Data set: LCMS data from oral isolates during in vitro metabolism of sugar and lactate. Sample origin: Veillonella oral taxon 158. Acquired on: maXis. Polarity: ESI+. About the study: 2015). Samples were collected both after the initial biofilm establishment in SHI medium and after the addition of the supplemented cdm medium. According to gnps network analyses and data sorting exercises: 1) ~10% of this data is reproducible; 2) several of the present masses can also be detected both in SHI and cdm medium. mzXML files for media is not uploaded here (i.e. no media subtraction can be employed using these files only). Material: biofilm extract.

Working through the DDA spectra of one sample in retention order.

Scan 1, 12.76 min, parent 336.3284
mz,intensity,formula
109.1027,21,C8H13+
111.1144,16,
114.0899,21,C6H12NO+
119.0845,14,C9H11+
121.1032,13,
123.1133,21,
149.1326,18,C11H17+
150.1236,15,
154.1198,17,
170.1539,19,C10H20NO+
179.1801,18,C13H23+
212.1968,15,
263.2355,20,C18H31O+
268.2623,20,C17H34NO+
301.2896,42,C22H37+
319.3002,100,C22H39O+
320.2976,31,C21H38NO+
336.3261,52,C22H42NO+ precursor
Annotation: Tentative composition C22H42NO+. Confidence 0.64.

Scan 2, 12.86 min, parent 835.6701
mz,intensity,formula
131.0886,11,
146.9817,29,C2H5NaO4P+
184.0737,100,
185.0731,19,
195.0950,11,
477.3303,39,
479.3423,30,
480.5462,32,C33H70N+
566.8878,14,
652.5891,16,
653.6027,25,
654.6042,18,
655.6169,22,
725.5422,11,
832.6882,18,
833.5719,19,
833.6696,22,
835.6686,72,C47H93N2NaO6P+ precursor
Annotation: The ion is C47H93N2NaO6P+. This ion alone may not settle the call. Confidence 0.98.

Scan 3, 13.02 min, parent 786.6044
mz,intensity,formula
95.0895,4,
123.1178,4,
124.9997,5,C2H6O4P+
146.9836,4,C4H4O4P+
165.0144,3,
184.0730,100,C5H15NO4P+
185.0787,12,
446.9024,3,
462.2237,4,
511.9501,3,
542.4951,4,
579.5342,4,
583.8800,3,
597.4518,3,
600.5009,3,
782.5648,4,
784.5887,5,
786.5964,19,C44H85NO8P+ precursor
Annotation: The ion is C44H85NO8P+. Class: Glycerophospholipids. Confidence 0.96.

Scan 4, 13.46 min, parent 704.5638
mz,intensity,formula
111.1145,9,
150.1273,23,C10H16N+
158.9628,11,
217.1050,19,
226.9548,14,
308.2961,19,C20H38NO+
430.9049,10,
495.2656,10,
551.3190,12,
561.5172,20,
562.5223,20,
563.3942,10,
563.5391,100,C37H71O3+
564.5424,46,
670.4142,9,
702.4559,11,
702.5212,9,
704.5555,49,C39H79NO7P+ precursor
Annotation: The ion is C39H79NO7P+. Confidence 0.92.

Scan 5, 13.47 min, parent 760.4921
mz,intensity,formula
120.9654,12,
150.1306,16,
151.1198,13,
173.0786,14,C8H13O4+
184.0731,58,C5H15NO4P+
185.9890,13,
217.1080,14,C10H17O5+
230.0244,13,
311.0040,13,
312.3215,26,
313.2139,15,
313.3331,15,
449.2034,27,
494.5612,16,
517.4359,14,
560.5117,14,C40H66N+
757.5850,20,
760.4824,100,C43H71NO8P+ precursor
Annotation: The ion is best explained as C43H71NO8P+.
